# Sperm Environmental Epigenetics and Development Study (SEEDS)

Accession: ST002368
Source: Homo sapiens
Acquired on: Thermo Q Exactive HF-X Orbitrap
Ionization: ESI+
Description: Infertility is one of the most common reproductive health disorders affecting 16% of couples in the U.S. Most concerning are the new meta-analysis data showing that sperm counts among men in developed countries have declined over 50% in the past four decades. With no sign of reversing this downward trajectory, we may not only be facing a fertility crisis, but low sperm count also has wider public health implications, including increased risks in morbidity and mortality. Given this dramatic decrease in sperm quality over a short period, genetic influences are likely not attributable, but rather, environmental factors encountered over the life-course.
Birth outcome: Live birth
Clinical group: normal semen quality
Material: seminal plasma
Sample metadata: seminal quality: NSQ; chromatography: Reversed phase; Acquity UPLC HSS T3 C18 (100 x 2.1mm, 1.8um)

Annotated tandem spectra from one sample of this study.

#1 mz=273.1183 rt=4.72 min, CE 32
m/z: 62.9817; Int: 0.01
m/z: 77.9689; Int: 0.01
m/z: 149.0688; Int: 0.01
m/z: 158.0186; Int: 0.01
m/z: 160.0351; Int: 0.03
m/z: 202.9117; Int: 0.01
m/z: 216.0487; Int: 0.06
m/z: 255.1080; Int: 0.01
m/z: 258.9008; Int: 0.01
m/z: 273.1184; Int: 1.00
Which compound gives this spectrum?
Unassigned.

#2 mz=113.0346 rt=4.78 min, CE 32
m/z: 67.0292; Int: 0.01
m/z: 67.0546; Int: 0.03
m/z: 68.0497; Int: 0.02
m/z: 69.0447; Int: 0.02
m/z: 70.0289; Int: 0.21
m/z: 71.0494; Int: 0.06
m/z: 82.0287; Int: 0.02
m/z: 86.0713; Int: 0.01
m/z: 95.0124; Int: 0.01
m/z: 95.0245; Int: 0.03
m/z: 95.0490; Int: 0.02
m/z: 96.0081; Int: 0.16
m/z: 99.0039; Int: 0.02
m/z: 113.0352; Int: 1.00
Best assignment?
Composition C4H5N2O2+; not identified further. May be an in-source fragment. Confidence 1.00.
Annotated peaks: m/z 113.0352 C4H5N2O2+ (precursor); m/z 96.0081 C4H2NO2+ (NH3 lost); m/z 95.0245 C4H3N2O+ (H2O lost); m/z 70.0289 C3H4NO+ (HNCO lost); m/z 69.0447 C3H5N2+ (CO2 lost); m/z 67.0292 C3H3N2+ (CH2O2 lost)

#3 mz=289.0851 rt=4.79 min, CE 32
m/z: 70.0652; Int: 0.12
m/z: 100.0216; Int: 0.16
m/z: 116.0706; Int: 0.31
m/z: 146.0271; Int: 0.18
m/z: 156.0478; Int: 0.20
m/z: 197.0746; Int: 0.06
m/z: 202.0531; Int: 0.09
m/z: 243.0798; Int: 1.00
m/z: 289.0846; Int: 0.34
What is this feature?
Likely formula C11H16N2O5S ([M+H]+, ion C11H17N2O5S+). Confidence 0.99.
Annotated peaks: m/z 289.0846 C11H17N2O5S+ (precursor); m/z 243.0798 C10H15N2O3S+ (CH2O2 lost); m/z 202.0531 C8H12NO3S+ (C3H5NO2 lost); m/z 197.0746 C9H13N2OS+ (C2H4O4 lost); m/z 156.0478 C7H10NOS+; m/z 146.0271 C5H8NO2S+; m/z 116.0706 C5H10NO2+; m/z 100.0216 C4H6NS+; m/z 70.0652 C4H8N+
Ranked candidates for C11H16N2O5S [M+H]+: 6% CC1(C(=O)O)NC(C(=O)N2CCCC2C(=O)O)CS1 (in silico); 5% O=C(O)C1CSCC(C(=O)N2CCCC2C(=O)O)N1 (in silico); 89% not listed

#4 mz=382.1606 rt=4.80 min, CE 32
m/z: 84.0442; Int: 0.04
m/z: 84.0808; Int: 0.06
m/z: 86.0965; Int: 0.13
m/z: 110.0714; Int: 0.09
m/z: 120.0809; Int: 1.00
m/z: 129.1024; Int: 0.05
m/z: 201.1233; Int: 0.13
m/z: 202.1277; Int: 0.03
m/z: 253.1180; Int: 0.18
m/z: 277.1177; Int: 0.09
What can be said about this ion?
Likely formula C17H23N3O7 ([M+H]+, ion C17H24N3O7+). Class: Carboxylic acids and derivatives. Confidence 0.99.
Annotated peaks: m/z 277.1177 C14H17N2O4+; m/z 253.1180 C12H17N2O4+; m/z 201.1233 C9H17N2O3+; m/z 129.1024 C6H13N2O+; m/z 120.0809 C8H10N+; m/z 110.0714 C5H8N3+; m/z 86.0965 C5H12N+; m/z 84.0808 C5H10N+
Ranked candidates for C17H23N3O7 [M+H]+: 22% NC(CCC(=O)NC(Cc1ccccc1)C(=O)NC(CO)C(=O)O)C(=O)O (in silico); 78% not listed

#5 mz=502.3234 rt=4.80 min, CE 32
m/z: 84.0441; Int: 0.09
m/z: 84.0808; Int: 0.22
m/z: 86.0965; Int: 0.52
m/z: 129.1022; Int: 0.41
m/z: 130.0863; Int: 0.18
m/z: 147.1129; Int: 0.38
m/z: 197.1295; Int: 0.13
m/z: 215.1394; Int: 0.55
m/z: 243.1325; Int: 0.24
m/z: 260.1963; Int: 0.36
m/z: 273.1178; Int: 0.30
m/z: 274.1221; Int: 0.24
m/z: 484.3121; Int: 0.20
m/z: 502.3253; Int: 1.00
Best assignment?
Likely formula C23H43N5O7 ([M+H]+, ion C23H44N5O7+). Confidence 0.97.
Annotated peaks: m/z 502.3253 C23H44N5O7+ (precursor); m/z 484.3121 C23H42N5O6+ (H2O lost); m/z 274.1221 C19H16NO+; m/z 260.1963 C12H26N3O3+; m/z 243.1325 C9H17N5O3+•; m/z 215.1394 C10H19N2O3+; m/z 197.1295 C10H17N2O2+; m/z 147.1129 C6H15N2O2+; m/z 130.0863 C6H12NO2+; m/z 129.1022 C6H13N2O+; m/z 86.0965 C5H12N+; m/z 84.0808 C5H10N+; m/z 84.0441 C4H6NO+

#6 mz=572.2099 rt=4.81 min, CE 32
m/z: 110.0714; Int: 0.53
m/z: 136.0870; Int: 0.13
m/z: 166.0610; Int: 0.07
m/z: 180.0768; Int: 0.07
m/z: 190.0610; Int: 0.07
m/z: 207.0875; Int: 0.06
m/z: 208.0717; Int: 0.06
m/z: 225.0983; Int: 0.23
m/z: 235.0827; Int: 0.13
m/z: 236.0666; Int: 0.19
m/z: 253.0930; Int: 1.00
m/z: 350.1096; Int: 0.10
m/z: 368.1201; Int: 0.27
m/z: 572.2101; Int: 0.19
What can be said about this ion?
Likely formula C25H29N7O9 ([M+H]+, ion C25H30N7O9+). Confidence 1.00.
Annotated peaks: m/z 572.2101 C25H30N7O9+ (precursor); m/z 368.1201 C14H18N5O7+; m/z 350.1096 C14H16N5O6+; m/z 253.0930 C10H13N4O4+; m/z 236.0666 C10H10N3O4+; m/z 235.0827 C10H11N4O3+; m/z 225.0983 C9H13N4O3+; m/z 208.0717 C9H10N3O3+; m/z 207.0875 C9H11N4O2+; m/z 190.0610 C9H8N3O2+; m/z 180.0768 C8H10N3O2+; m/z 166.0610 C7H8N3O2+; m/z 136.0870 C7H10N3+; m/z 110.0714 C5H8N3+
Ranked candidates for C25H29N7O9 [M+H]+: 22% NC(CC(=O)O)C(=O)NC(Cc1cnc[nH]1)C(=O)NC(CC(=O)O)C(=O)NC(Cc1c[nH]c2ccccc12)C(=O)O (in silico); 78% not listed

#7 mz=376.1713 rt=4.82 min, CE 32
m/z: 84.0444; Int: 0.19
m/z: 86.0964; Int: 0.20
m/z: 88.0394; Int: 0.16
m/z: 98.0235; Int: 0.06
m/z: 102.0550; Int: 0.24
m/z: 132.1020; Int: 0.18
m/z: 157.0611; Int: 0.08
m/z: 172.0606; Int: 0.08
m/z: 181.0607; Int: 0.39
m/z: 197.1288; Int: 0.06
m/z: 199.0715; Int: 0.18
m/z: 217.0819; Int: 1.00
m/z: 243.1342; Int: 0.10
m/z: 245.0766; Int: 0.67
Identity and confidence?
Likely formula C15H25N3O8 ([M+H]+, ion C15H26N3O8+). Confidence 1.00.
Annotated peaks: m/z 245.0766 C9H13N2O6+; m/z 243.1342 C11H19N2O4+; m/z 217.0819 C8H13N2O5+; m/z 199.0715 C8H11N2O4+; m/z 197.1288 C10H17N2O2+; m/z 181.0607 C8H9N2O3+; m/z 172.0606 C7H10NO4+; m/z 157.0611 C6H9N2O3+; m/z 132.1020 C6H14NO2+; m/z 102.0550 C4H8NO2+; m/z 98.0235 C4H4NO2+; m/z 88.0394 C3H6NO2+; m/z 86.0964 C5H12N+; m/z 84.0444 C4H6NO+
Ranked candidates for C15H25N3O8 [M+H]+: 10% Asp-Glu-Leu, CC(C)CC(NC(=O)C(CCC(=O)O)NC(=O)C(N)CC(=O)O)C(=O)O; 7% Asp-Glu-Ile, CCC(C)C(NC(=O)C(CCC(=O)O)NC(=O)C(N)CC(=O)O)C(=O)O; 4% Glu-Asp-Ile, CCC(C)C(NC(=O)C(CC(=O)O)NC(=O)C(N)CCC(=O)O)C(=O)O; 79% not listed

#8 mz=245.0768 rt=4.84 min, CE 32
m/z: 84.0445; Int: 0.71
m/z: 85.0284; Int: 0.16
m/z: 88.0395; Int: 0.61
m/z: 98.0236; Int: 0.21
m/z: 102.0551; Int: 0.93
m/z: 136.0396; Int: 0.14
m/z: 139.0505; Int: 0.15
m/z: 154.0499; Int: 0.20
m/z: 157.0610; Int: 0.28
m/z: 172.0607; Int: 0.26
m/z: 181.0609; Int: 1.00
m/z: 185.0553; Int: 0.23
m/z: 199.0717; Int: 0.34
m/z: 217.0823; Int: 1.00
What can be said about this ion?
Composition C9H13N2O6+; not identified further. Confidence 1.00.
Annotated peaks: m/z 217.0823 C8H13N2O5+ (CO lost); m/z 199.0717 C8H11N2O4+ (CH2O2 lost); m/z 185.0553 C7H9N2O4+ (C2H4O2 lost); m/z 181.0609 C8H9N2O3+ (CH2O2 + H2O lost); m/z 172.0607 C7H10NO4+ (C2H3NO2 lost); m/z 157.0610 C6H9N2O3+ (C3H4O3 lost); m/z 154.0499 C7H8NO3+ (C2H5NO3 lost); m/z 139.0505 C6H7N2O2+; m/z 136.0396 C7H6NO2+; m/z 102.0551 C4H8NO2+; m/z 98.0236 C4H4NO2+; m/z 88.0395 C3H6NO2+; m/z 85.0284 C4H5O2+; m/z 84.0445 C4H6NO+

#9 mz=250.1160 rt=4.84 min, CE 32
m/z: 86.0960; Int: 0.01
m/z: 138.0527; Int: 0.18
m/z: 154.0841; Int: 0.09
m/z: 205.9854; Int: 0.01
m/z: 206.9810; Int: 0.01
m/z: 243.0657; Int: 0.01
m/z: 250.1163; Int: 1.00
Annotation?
Composition C10H17N3NaO3+; not identified further. This ion alone may not settle the call. Confidence 0.94.
Annotated peaks: m/z 250.1163 C10H17N3NaO3+ (precursor); m/z 154.0841 C6H13NNaO2+ (C4H4N2O lost); m/z 138.0527 C5H9NNaO2+; m/z 86.0960 C5H12N+

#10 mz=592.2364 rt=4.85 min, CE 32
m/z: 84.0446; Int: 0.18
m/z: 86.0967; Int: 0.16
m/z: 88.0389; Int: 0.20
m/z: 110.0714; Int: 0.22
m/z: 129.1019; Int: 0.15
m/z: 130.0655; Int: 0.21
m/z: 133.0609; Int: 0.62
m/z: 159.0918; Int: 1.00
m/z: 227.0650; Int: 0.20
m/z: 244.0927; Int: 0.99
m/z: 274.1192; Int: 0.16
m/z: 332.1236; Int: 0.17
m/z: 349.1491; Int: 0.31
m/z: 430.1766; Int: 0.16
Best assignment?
Likely formula C25H33N7O10 ([M+H]+, ion C25H34N7O10+). Confidence 0.99.
Annotated peaks: m/z 430.1766 C23H22N6O3+•; m/z 349.1491 C15H25O9+; m/z 332.1236 C16H18N3O5+; m/z 274.1192 C14H16N3O3+; m/z 244.0927 C9H14N3O5+; m/z 227.0650 C7H9N5O4+•; m/z 159.0918 C10H11N2+; m/z 133.0609 C4H9N2O3+; m/z 130.0655 C9H8N+; m/z 129.1019 C6H13N2O+; m/z 110.0714 C5H8N3+; m/z 88.0389 C3H6NO2+; m/z 86.0967 C5H12N+; m/z 84.0446 C4H6NO+
Ranked candidates for C25H33N7O10 [M+H]+: 14% NC(=O)CCC(NC(=O)C(N)CC(=O)O)C(=O)NC(Cc1c[nH]c2ccccc12)C(=O)NC(CO)C(=O)NCC(=O)O (in silico); 86% not listed

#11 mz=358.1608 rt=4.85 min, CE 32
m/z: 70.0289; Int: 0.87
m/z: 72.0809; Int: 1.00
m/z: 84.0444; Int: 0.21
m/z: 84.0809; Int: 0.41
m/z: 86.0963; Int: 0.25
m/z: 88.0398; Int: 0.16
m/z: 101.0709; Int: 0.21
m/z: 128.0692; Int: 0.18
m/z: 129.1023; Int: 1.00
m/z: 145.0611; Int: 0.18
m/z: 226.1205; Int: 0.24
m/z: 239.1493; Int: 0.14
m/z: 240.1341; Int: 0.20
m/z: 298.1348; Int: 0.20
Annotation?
Best ion formula, uncertain: C15H24N3O7+. Confidence 0.57.
Annotated peaks: m/z 240.1341 C11H18N3O3+; m/z 226.1205 C12H18O4+•; m/z 145.0611 C5H9N2O3+; m/z 129.1023 C6H13N2O+; m/z 101.0709 C4H9N2O+; m/z 88.0398 C3H6NO2+; m/z 86.0963 C5H12N+; m/z 84.0809 C5H10N+; m/z 84.0444 C4H6NO+; m/z 72.0809 C4H10N+; m/z 70.0289 C3H4NO+

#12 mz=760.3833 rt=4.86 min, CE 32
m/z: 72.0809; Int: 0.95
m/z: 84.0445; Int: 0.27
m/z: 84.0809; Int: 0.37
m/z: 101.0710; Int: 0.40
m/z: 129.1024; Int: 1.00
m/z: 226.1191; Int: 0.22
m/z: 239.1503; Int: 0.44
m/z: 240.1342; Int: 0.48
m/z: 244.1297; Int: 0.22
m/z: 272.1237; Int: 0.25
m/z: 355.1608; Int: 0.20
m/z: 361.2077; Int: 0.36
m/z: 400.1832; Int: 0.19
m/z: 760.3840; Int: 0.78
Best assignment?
Likely formula C31H53N9O13 ([M+H]+, ion C31H54N9O13+). Confidence 0.97.
Annotated peaks: m/z 760.3840 C31H54N9O13+ (precursor); m/z 361.2077 C15H29N4O6+; m/z 272.1237 C11H18N3O5+; m/z 244.1297 C10H18N3O4+; m/z 240.1342 C11H18N3O3+; m/z 239.1503 C11H19N4O2+; m/z 226.1191 C10H16N3O3+; m/z 129.1024 C6H13N2O+; m/z 101.0710 C4H9N2O+; m/z 84.0809 C5H10N+; m/z 84.0445 C4H6NO+; m/z 72.0809 C4H10N+
Ranked candidates for C31H53N9O13 [M+H]+: 11% CC(C)C(NC(=O)C(CC(=O)O)NC(=O)C(CCCCN)NC(=O)C(CCC(N)=O)NC(=O)C(NC(=O)CNC(=O)C(N)CC(=O)O)C(C)C)C(=O)O (in silico); 89% not listed

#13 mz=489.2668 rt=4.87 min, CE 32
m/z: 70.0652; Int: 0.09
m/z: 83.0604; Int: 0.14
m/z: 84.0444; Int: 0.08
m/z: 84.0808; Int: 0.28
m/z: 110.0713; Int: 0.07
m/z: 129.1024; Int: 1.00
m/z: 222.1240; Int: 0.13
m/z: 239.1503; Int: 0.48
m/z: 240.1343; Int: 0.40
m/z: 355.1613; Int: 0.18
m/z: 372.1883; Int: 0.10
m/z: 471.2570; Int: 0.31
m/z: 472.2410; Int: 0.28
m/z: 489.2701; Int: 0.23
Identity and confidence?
Likely formula C20H36N6O8 ([M+H]+, ion C20H37N6O8+). Class: Carboxylic acids and derivatives. Confidence 0.99.
Annotated peaks: m/z 489.2701 C20H37N6O8+ (precursor); m/z 472.2410 C20H34N5O8+ (NH3 lost); m/z 471.2570 C20H35N6O7+ (H2O lost); m/z 372.1883 C15H26N5O6+; m/z 355.1613 C15H23N4O6+; m/z 240.1343 C11H18N3O3+; m/z 239.1503 C11H19N4O2+; m/z 222.1240 C11H16N3O2+; m/z 129.1024 C6H13N2O+; m/z 110.0713 C5H8N3+; m/z 84.0808 C5H10N+; m/z 84.0444 C4H6NO+; m/z 83.0604 C4H7N2+; m/z 70.0652 C4H8N+
Ranked candidates for C20H36N6O8 [M+H]+: 18% CC(C)C(NC(=O)C(CC(=O)O)NC(=O)C(CCCCN)NC(=O)C(N)CCC(N)=O)C(=O)O (in silico); 82% not listed

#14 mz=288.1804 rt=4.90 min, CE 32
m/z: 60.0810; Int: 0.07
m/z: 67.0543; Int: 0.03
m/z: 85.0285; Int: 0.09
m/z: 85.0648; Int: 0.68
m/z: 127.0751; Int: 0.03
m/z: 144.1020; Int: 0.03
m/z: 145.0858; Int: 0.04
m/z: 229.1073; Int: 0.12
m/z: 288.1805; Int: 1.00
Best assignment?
Likely formula C14H25NO5 ([M+H]+, ion C14H26NO5+). Confidence 0.84.
Annotated peaks: m/z 288.1805 C14H26NO5+ (precursor); m/z 229.1073 C11H17O5+ (C3H9N lost); m/z 145.0858 C7H13O3+; m/z 144.1020 C7H14NO2+; m/z 85.0648 C5H9O+; m/z 85.0285 C4H5O2+; m/z 67.0543 C5H7+; m/z 60.0810 C3H10N+

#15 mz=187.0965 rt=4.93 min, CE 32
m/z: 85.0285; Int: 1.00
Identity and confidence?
Composition C9H15O4+; not identified further. Confidence 0.94.
Annotated peaks: m/z 85.0285 C4H5O2+
Ranked candidates for C9H14O4 [M+H]+: 18% (5-oxooxolan-3-yl) 3-methylbutanoate, CC(C)CC(=O)OC1COC(=O)C1; 4% (5-oxooxolan-3-yl) 2-methylbutanoate, CCC(C)C(=O)OC1COC(=O)C1; 3% (5-oxooxolan-3-yl) pentanoate, CCCCC(=O)OC1COC(=O)C1; 75% not listed

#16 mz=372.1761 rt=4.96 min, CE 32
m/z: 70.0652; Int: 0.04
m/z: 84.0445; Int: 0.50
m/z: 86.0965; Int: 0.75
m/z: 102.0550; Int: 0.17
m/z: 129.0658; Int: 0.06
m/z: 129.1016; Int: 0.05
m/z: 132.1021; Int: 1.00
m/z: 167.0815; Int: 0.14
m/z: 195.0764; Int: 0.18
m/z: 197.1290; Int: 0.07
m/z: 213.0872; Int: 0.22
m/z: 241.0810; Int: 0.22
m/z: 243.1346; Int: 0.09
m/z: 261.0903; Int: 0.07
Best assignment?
Composition C16H26N3O7+; not identified further. Confidence 1.00.
Annotated peaks: m/z 243.1346 C11H19N2O4+; m/z 213.0872 C9H13N2O4+; m/z 197.1290 C10H17N2O2+; m/z 195.0764 C9H11N2O3+; m/z 167.0815 C8H11N2O2+; m/z 132.1021 C6H14NO2+; m/z 129.1016 C6H13N2O+; m/z 129.0658 C5H9N2O2+; m/z 102.0550 C4H8NO2+; m/z 86.0965 C5H12N+; m/z 84.0445 C4H6NO+; m/z 70.0652 C4H8N+
Ranked candidates for C16H27N3O8 [M+H-H2O]+: 10% Glu-Glu-Leu, CC(C)CC(NC(=O)C(CCC(=O)O)NC(=O)C(N)CCC(=O)O)C(=O)O; 4% Glu-Glu-Ile, CCC(C)C(NC(=O)C(CCC(=O)O)NC(=O)C(N)CCC(=O)O)C(=O)O; 86% not listed

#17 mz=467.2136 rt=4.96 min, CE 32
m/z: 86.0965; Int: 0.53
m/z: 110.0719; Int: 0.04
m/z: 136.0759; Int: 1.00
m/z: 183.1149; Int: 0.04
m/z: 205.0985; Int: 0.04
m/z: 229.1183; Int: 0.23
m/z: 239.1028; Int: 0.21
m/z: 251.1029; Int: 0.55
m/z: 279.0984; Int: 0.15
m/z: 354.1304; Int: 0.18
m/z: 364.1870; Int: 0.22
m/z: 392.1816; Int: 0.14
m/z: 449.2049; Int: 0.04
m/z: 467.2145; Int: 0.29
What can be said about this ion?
Likely formula C21H30N4O8 ([M+H]+, ion C21H31N4O8+). Confidence 0.99.
Annotated peaks: m/z 467.2145 C21H31N4O8+ (precursor); m/z 392.1816 C19H26N3O6+ (C2H5NO2 lost); m/z 364.1870 C18H26N3O5+; m/z 354.1304 C15H20N3O7+; m/z 279.0984 C13H15N2O5+; m/z 251.1029 C12H15N2O4+; m/z 239.1028 C11H15N2O4+; m/z 229.1183 C10H17N2O4+; m/z 136.0759 C8H10NO+; m/z 110.0719 C5H8N3+; m/z 86.0965 C5H12N+

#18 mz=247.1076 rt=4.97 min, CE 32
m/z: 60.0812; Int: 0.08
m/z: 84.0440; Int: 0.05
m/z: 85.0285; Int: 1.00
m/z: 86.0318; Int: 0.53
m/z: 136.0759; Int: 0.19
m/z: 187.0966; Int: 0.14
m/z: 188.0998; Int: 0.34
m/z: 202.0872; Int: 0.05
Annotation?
Composition C13H15N2O3+; not identified further. Confidence 0.96.
Annotated peaks: m/z 202.0872 C12H12NO2+ (CH3NO lost); m/z 136.0759 C8H10NO+; m/z 85.0285 C4H5O2+; m/z 84.0440 C4H6NO+; m/z 60.0812 C3H10N+
Ranked candidates: 30% Phenylacetylglutamine, NC(=O)CCC(NC(=O)Cc1ccccc1)C(=O)O as [M+H-H2O]+; 30% Antineoplaston A10, O=C1CCC(NC(=O)Cc2ccccc2)C(=O)N1 as [M+H]+; 4% O=C1CCC(NC(=O)C2=CC=CCC=C2)C(=O)N1 as [M+H]+; 36% not listed

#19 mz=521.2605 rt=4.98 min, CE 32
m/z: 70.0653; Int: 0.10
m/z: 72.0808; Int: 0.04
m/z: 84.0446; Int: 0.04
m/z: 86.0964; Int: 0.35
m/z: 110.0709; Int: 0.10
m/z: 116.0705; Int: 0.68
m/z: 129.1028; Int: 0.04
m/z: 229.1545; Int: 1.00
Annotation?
Composition C25H37N4O8+; not identified further. Confidence 0.96.
Annotated peaks: m/z 229.1545 C11H21N2O3+; m/z 116.0705 C5H10NO2+; m/z 110.0709 C5H8N3+; m/z 86.0964 C5H12N+; m/z 72.0808 C4H10N+; m/z 70.0653 C4H8N+

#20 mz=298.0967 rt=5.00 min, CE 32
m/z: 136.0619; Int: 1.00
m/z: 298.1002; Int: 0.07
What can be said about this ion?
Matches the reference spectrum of 5'-methylthioadenosine. Formula C11H15N5O3S, ion [M+H]+, structure OC1C(CSC)OC(n2cnc3c(N)ncnc32)C1O.
Annotated peaks: m/z 298.1002 C11H16N5O3S+ (precursor); m/z 136.0619 C5H6N5+ protonated adenine

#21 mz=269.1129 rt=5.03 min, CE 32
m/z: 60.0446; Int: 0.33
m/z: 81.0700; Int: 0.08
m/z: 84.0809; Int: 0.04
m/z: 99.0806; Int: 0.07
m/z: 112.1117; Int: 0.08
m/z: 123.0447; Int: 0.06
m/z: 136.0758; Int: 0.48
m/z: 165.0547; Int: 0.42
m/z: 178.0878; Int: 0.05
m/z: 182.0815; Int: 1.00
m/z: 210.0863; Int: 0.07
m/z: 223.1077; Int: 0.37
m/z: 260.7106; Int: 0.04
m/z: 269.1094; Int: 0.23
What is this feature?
Composition C12H17N2O5+; not identified further. Confidence 1.00.
Annotated peaks: m/z 223.1077 C11H15N2O3+ (CH2O2 lost); m/z 182.0815 C9H12NO3+ (C3H5NO2 lost); m/z 165.0547 C9H9O3+; m/z 136.0758 C8H10NO+; m/z 123.0447 C7H7O2+; m/z 112.1117 C7H14N+; m/z 99.0806 C6H11O+; m/z 84.0809 C5H10N+; m/z 81.0700 C6H9+; m/z 60.0446 C2H6NO+

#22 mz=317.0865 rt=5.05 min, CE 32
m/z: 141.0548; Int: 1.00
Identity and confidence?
Likely formula C13H16O9 ([M+H]+, ion C13H17O9+). Class: Organooxygen compounds. Confidence 0.93.
Annotated peaks: m/z 141.0548 C7H9O3+

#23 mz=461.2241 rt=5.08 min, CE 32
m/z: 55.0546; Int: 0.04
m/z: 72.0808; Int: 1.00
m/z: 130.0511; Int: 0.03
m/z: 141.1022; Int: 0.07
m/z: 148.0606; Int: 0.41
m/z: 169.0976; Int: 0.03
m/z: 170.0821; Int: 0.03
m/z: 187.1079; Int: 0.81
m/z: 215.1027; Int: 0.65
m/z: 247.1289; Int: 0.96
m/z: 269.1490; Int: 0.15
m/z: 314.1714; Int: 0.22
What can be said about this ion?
Likely formula C19H32N4O9 ([M+H]+, ion C19H33N4O9+). Confidence 0.99.
Annotated peaks: m/z 314.1714 C14H24N3O5+; m/z 269.1490 C13H21N2O4+; m/z 247.1289 C10H19N2O5+; m/z 215.1027 C9H15N2O4+; m/z 187.1079 C8H15N2O3+; m/z 148.0606 C5H10NO4+; m/z 141.1022 C7H13N2O+; m/z 72.0808 C4H10N+; m/z 55.0546 C4H7+

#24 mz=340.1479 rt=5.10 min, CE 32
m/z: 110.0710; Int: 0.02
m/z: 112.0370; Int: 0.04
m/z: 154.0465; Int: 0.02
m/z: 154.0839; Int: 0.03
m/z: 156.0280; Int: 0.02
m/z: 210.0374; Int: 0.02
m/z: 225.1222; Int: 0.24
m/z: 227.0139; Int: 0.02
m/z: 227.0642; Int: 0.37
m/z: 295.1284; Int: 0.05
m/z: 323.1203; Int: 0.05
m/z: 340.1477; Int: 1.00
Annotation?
Likely formula C13H23N3O6 ([M+Na]+, ion C13H23N3NaO6+). Class: Polypeptides. Confidence 0.97.
Annotated peaks: m/z 340.1477 C13H23N3NaO6+ (precursor); m/z 227.0642 C7H12N2NaO5+; m/z 210.0374 C7H9NNaO5+; m/z 154.0839 C6H13NNaO2+; m/z 112.0370 C3H7NNaO2+; m/z 110.0710 C5H8N3+

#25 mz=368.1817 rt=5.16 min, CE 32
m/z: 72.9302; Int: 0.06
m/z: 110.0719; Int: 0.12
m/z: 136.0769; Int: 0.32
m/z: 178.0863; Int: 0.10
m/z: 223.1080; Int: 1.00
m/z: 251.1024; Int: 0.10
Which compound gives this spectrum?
Likely formula C17H25N3O6 ([M+H]+, ion C17H26N3O6+). Confidence 0.99.
Annotated peaks: m/z 251.1024 C12H15N2O4+; m/z 223.1080 C11H15N2O3+; m/z 178.0863 C10H12NO2+; m/z 110.0719 C5H8N3+
Ranked candidates for C17H25N3O6 [M+H]+: 46% Ser-Tyr-Val, CC(C)C(NC(=O)C(Cc1ccc(O)cc1)NC(=O)C(N)CO)C(=O)O; 13% Tyr-Ser-Val, CC(C)C(NC(=O)C(CO)NC(=O)C(N)Cc1ccc(O)cc1)C(=O)O; 41% not listed

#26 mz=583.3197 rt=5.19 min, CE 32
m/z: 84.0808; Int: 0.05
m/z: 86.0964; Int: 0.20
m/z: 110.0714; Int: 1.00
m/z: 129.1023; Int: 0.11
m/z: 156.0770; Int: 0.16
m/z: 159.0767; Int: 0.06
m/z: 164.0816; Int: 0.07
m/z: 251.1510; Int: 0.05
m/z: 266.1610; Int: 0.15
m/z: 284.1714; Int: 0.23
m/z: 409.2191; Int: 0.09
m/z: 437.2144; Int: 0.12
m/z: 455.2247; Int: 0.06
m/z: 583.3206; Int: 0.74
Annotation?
Likely formula C25H42N8O8 ([M+H]+, ion C25H43N8O8+). Confidence 1.00.
Annotated peaks: m/z 583.3206 C25H43N8O8+ (precursor); m/z 455.2247 C19H31N6O7+; m/z 437.2144 C19H29N6O6+; m/z 409.2191 C18H29N6O5+; m/z 251.1510 C12H19N4O2+; m/z 164.0816 C8H10N3O+; m/z 159.0767 C6H11N2O3+; m/z 156.0770 C6H10N3O2+; m/z 129.1023 C6H13N2O+; m/z 110.0714 C5H8N3+; m/z 86.0964 C5H12N+; m/z 84.0808 C5H10N+

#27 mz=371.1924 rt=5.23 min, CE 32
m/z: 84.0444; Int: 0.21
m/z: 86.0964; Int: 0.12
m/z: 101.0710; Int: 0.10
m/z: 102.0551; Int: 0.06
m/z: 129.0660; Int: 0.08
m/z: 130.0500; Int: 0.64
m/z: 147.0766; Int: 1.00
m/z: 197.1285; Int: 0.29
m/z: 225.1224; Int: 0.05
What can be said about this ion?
Likely formula C16H26N4O6 ([M+H]+, ion C16H27N4O6+). Confidence 0.81.
Annotated peaks: m/z 197.1285 C10H17N2O2+; m/z 147.0766 C5H11N2O3+; m/z 130.0500 C5H8NO3+; m/z 129.0660 C5H9N2O2+; m/z 102.0551 C4H8NO2+; m/z 101.0710 C4H9N2O+; m/z 86.0964 C5H12N+; m/z 84.0444 C4H6NO+
Ranked candidates for C16H26N4O6 [M+H]+: 7% CC(C)CC(NC(=O)C1CCC(=O)N1)C(=O)NC(CCC(N)=O)C(=O)O (in silico); 5% CCC(C)C(NC(=O)C1CCC(=O)N1)C(=O)NC(CCC(N)=O)C(=O)O (in silico); 88% not listed

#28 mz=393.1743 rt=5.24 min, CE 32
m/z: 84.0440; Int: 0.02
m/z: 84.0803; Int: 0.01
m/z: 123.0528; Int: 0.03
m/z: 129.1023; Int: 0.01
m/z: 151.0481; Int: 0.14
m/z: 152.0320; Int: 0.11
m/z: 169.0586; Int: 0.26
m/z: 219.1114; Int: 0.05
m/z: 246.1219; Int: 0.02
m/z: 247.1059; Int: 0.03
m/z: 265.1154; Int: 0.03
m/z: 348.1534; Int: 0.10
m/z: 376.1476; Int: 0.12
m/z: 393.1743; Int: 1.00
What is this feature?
Likely formula C16H26N4O6 ([M+Na]+, ion C16H26N4NaO6+). Confidence 0.97.
Annotated peaks: m/z 393.1743 C16H26N4NaO6+ (precursor); m/z 376.1476 C16H23N3NaO6+ (NH3 lost); m/z 348.1534 C15H23N3NaO5+ (CH3NO lost); m/z 247.1059 C11H16N2NaO3+; m/z 246.1219 C11H17N3NaO2+; m/z 219.1114 C10H16N2NaO2+; m/z 169.0586 C5H10N2NaO3+; m/z 152.0320 C5H7NNaO3+; m/z 151.0481 C5H8N2NaO2+; m/z 129.1023 C6H13N2O+; m/z 123.0528 C4H8N2NaO+; m/z 84.0803 C5H10N+; m/z 84.0440 C4H6NO+

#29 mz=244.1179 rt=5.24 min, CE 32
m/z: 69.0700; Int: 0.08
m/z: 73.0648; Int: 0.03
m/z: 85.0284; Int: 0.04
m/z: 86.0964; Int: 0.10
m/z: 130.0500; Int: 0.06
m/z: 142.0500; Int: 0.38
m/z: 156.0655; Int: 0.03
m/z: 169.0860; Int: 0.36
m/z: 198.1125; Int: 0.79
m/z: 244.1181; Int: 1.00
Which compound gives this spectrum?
Composition C11H18NO5+; not identified further. Confidence 1.00.
Annotated peaks: m/z 244.1181 C11H18NO5+ (precursor); m/z 198.1125 C10H16NO3+ (CH2O2 lost); m/z 169.0860 C9H13O3+ (C2H5NO2 lost); m/z 142.0500 C6H8NO3+; m/z 130.0500 C5H8NO3+; m/z 86.0964 C5H12N+; m/z 85.0284 C4H5O2+; m/z 69.0700 C5H9+

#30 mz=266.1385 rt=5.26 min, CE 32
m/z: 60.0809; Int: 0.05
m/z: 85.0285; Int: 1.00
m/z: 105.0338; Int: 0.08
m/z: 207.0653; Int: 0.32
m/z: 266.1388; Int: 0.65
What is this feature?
[M]+ of Benzoyl-carnitine (C14H20NO4); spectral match. C[N+](C)(C)CC(CC(=O)O)OC(=O)c1ccccc1.
Annotated peaks: m/z 266.1388 C14H20NO4+ (precursor); m/z 207.0653 C11H11O4+ (C3H9N lost); m/z 105.0338 C7H5O+ benzoyl; m/z 85.0285 C4H5O2+ acylcarnitine marker; m/z 60.0809 C3H10N+ protonated trimethylamine

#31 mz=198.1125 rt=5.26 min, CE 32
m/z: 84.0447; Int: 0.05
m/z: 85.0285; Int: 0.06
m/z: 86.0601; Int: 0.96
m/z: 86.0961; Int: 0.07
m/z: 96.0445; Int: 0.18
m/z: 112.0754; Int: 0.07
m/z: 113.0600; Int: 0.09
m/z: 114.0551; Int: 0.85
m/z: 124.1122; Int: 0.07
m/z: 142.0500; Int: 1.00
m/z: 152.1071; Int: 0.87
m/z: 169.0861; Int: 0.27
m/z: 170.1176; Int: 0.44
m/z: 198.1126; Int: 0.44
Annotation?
Composition C10H16NO3+; not identified further. Confidence 0.99.
Annotated peaks: m/z 198.1126 C10H16NO3+ (precursor); m/z 170.1176 C9H16NO2+ (CO lost); m/z 169.0861 C9H13O3+ (CH3N lost); m/z 152.1071 C9H14NO+ (CH2O2 lost); m/z 142.0500 C6H8NO3+ (C4H8 lost); m/z 124.1122 C8H14N+ (C2H2O3 lost); m/z 114.0551 C5H8NO2+ (C5H8O lost); m/z 113.0600 C6H9O2+ (C4H7NO lost); m/z 112.0754 C6H10NO+ (C4H6O2 lost); m/z 96.0445 C5H6NO+; m/z 86.0961 C5H12N+; m/z 86.0601 C4H8NO+; m/z 85.0285 C4H5O2+; m/z 84.0447 C4H6NO+

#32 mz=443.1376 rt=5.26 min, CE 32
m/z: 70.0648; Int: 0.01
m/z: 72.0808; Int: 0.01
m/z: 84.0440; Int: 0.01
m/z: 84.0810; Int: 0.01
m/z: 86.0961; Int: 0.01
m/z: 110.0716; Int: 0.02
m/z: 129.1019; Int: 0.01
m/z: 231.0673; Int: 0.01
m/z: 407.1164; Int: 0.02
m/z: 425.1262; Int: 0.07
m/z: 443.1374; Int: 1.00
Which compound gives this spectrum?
The ion is best explained as C22H16FN8O2+.
Annotated peaks: m/z 443.1374 C22H16FN8O2+ (precursor); m/z 425.1262 C22H14FN8O+ (H2O lost); m/z 407.1164 C22H12FN8+ (2 H2O lost); m/z 84.0440 C4H6NO+; m/z 70.0648 C4H8N+

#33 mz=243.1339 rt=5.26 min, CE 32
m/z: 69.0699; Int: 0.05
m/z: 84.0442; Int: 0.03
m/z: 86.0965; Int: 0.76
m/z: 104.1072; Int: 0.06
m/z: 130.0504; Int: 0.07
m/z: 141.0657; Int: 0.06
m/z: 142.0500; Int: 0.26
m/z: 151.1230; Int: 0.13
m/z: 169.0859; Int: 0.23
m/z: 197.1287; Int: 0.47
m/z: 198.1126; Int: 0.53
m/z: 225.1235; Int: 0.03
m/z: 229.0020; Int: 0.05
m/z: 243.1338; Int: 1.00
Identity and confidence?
Composition C11H19N2O4+; not identified further. Confidence 1.00.
Annotated peaks: m/z 243.1338 C11H19N2O4+ (precursor); m/z 225.1235 C11H17N2O3+ (H2O lost); m/z 198.1126 C10H16NO3+ (CH3NO lost); m/z 197.1287 C10H17N2O2+ (CH2O2 lost); m/z 169.0859 C9H13O3+ (C2H6N2O lost); m/z 151.1230 C9H15N2+ (C2H4O4 lost); m/z 142.0500 C6H8NO3+; m/z 141.0657 C6H9N2O2+; m/z 130.0504 C5H8NO3+; m/z 104.1072 C5H14NO+; m/z 86.0965 C5H12N+; m/z 84.0442 C4H6NO+; m/z 69.0699 C5H9+
